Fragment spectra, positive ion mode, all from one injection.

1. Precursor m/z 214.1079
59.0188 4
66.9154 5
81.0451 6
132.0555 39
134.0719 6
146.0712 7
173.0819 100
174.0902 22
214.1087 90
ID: Ion formula C11H12N5+; adduct and structure open. RT = 669 s.
Peak formulas, by exact mass: 81.0451 C4H5N2+; 132.0555 C7H6N3+ (loss of C4H6N2); 134.0719 C7H8N3+ (loss of C4H4N2); 146.0712 C8H8N3+ (loss of C3H4N2); 173.0819 C9H9N4+ (loss of C2H3N); 174.0902 C9H10N4+•; 214.1087 C11H12N5+ precursor

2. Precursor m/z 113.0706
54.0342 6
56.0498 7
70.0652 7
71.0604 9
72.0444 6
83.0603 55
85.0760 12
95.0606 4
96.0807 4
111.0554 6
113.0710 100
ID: Ion formula C5H9N2O+; adduct and structure open. RT = 669 s.
Peak formulas, by exact mass: 54.0342 C3H4N+ (loss of C2H5NO); 56.0498 C3H6N+ (loss of C2H3NO); 70.0652 C4H8N+ (loss of HNCO); 71.0604 C3H7N2+ (loss of C2H2O); 72.0444 C3H6NO+ (loss of C2H3N); 83.0603 C4H7N2+ (loss of CH2O); 85.0760 C4H9N2+ (loss of CO); 95.0606 C5H7N2+ (loss of H2O); 113.0710 C5H9N2O+ precursor

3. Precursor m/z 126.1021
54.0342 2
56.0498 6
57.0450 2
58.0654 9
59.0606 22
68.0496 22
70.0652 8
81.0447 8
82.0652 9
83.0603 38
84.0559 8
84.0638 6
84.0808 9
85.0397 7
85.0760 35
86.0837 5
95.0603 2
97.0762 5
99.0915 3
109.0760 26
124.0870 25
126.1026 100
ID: Ion formula C6H12N3+; adduct and structure open. RT = 669 s.
Peak formulas, by exact mass: 54.0342 C3H4N+ (loss of C3H8N2); 56.0498 C3H6N+ (loss of C3H6N2); 57.0450 C2H5N2+ (loss of C4H7N); 58.0654 C3H8N+ (loss of C3H4N2); 59.0606 C2H7N2+ (loss of C4H5N); 68.0496 C4H6N+ (loss of C2H6N2); 70.0652 C4H8N+ (loss of C2H4N2); 81.0447 C4H5N2+ (loss of C2H7N); 82.0652 C5H8N+ (loss of CH4N2); 83.0603 C4H7N2+ (loss of C2H5N); 84.0559 C3H6N3+ (loss of C3H6); 84.0808 C5H10N+ (loss of CH2N2); 85.0760 C4H9N2+ (loss of C2H3N); 95.0603 C5H7N2+ (loss of CH5N); 97.0762 C5H9N2+ (loss of CH3N); 99.0915 C5H11N2+ (loss of HCN); 109.0760 C6H9N2+ (loss of NH3); 126.1026 C6H12N3+ precursor

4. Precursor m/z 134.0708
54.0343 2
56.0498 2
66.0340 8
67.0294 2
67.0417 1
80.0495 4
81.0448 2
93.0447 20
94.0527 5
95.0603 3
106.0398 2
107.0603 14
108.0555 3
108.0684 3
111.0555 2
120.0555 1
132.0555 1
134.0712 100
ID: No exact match. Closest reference: a known compound, CCc1noc(C2CN=CNC2)n1 ([M+H-H2O]+ 163.0978), shifted by -29.0265 (-CH3N). Ion formula C7H8N3+. The formula is firmer than the structure. RT = 669 s.
Peak formulas, by exact mass: 54.0343 C3H4N+ (loss of C4H4N2); 66.0340 C4H4N+ (loss of C3H4N2); 81.0448 C4H5N2+ (loss of C3H3N); 93.0447 C5H5N2+ (loss of C2H3N); 94.0527 C5H6N2+•; 95.0603 C5H7N2+ (loss of C2HN); 107.0603 C6H7N2+ (loss of HCN); 134.0712 C7H8N3+ precursor

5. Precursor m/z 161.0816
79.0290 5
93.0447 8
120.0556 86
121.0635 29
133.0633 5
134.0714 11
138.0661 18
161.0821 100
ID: Ion formula C8H9N4+; adduct and structure open. RT = 670 s.
Peak formulas, by exact mass: 79.0290 C4H3N2+ (loss of C4H6N2); 93.0447 C5H5N2+ (loss of C3H4N2); 120.0556 C6H6N3+ (loss of C2H3N); 121.0635 C6H7N3+•; 134.0714 C7H8N3+ (loss of HCN); 161.0821 C8H9N4+ precursor

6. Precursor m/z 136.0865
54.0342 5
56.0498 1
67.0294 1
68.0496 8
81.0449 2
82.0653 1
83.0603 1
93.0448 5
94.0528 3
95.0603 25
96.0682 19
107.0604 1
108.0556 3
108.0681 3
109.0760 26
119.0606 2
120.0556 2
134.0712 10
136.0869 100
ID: Ion formula C7H10N3+; adduct and structure open. RT = 671 s.
Peak formulas, by exact mass: 54.0342 C3H4N+ (loss of C4H6N2); 56.0498 C3H6N+ (loss of C4H4N2); 67.0294 C3H3N2+ (loss of C4H7N); 68.0496 C4H6N+ (loss of C3H4N2); 81.0449 C4H5N2+ (loss of C3H5N); 82.0653 C5H8N+ (loss of C2H2N2); 83.0603 C4H7N2+ (loss of C3H3N); 93.0448 C5H5N2+ (loss of C2H5N); 94.0528 C5H6N2+•; 95.0603 C5H7N2+ (loss of C2H3N); 107.0604 C6H7N2+ (loss of CH3N); 108.0556 C5H6N3+ (loss of C2H4); 108.0681 C6H8N2+•; 109.0760 C6H9N2+ (loss of HCN); 119.0606 C7H7N2+ (loss of NH3); 120.0556 C6H6N3+ (loss of CH4); 136.0869 C7H10N3+ precursor

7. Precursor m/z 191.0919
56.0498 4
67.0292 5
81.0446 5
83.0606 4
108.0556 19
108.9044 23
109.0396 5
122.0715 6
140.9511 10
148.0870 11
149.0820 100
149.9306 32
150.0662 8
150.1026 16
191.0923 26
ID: Ion formula C9H11N4O+; adduct and structure open. RT = 671 s.
Peak formulas, by exact mass: 56.0498 C3H6N+; 67.0292 C3H3N2+; 81.0446 C4H5N2+; 83.0606 C4H7N2+; 108.0556 C5H6N3+ (loss of C4H5NO); 109.0396 C5H5N2O+ (loss of C4H6N2); 122.0715 C6H8N3+ (loss of C3H3NO); 148.0870 C8H10N3+ (loss of HNCO); 149.0820 C7H9N4+ (loss of C2H2O); 150.0662 C7H8N3O+ (loss of C2H3N); 191.0923 C9H11N4O+ precursor

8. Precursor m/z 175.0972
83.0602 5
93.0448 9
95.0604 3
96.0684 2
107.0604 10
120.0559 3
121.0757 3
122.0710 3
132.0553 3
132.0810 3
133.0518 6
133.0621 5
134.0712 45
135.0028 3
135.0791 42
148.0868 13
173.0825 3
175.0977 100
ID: Ion formula C9H11N4+; adduct and structure open. RT = 672 s.
Peak formulas, by exact mass: 83.0602 C4H7N2+ (loss of C5H4N2); 93.0448 C5H5N2+ (loss of C4H6N2); 95.0604 C5H7N2+ (loss of C4H4N2); 107.0604 C6H7N2+ (loss of C3H4N2); 120.0559 C6H6N3+ (loss of C3H5N); 121.0757 C7H9N2+ (loss of C2H2N2); 122.0710 C6H8N3+ (loss of C3H3N); 132.0553 C7H6N3+ (loss of C2H5N); 133.0518 C6H5N4+ (loss of C3H6); 134.0712 C7H8N3+ (loss of C2H3N); 135.0791 C7H9N3+•; 148.0868 C8H10N3+ (loss of HCN); 175.0977 C9H11N4+ precursor

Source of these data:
Source: Equus quagga boehmi
Acquired on: Q Exactive
This injection: method: LC-MS/MS, Q Exactive, DDA; extract: 50% methanol; material: feces
Data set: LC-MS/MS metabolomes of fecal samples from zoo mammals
Keywords: Feces
Repository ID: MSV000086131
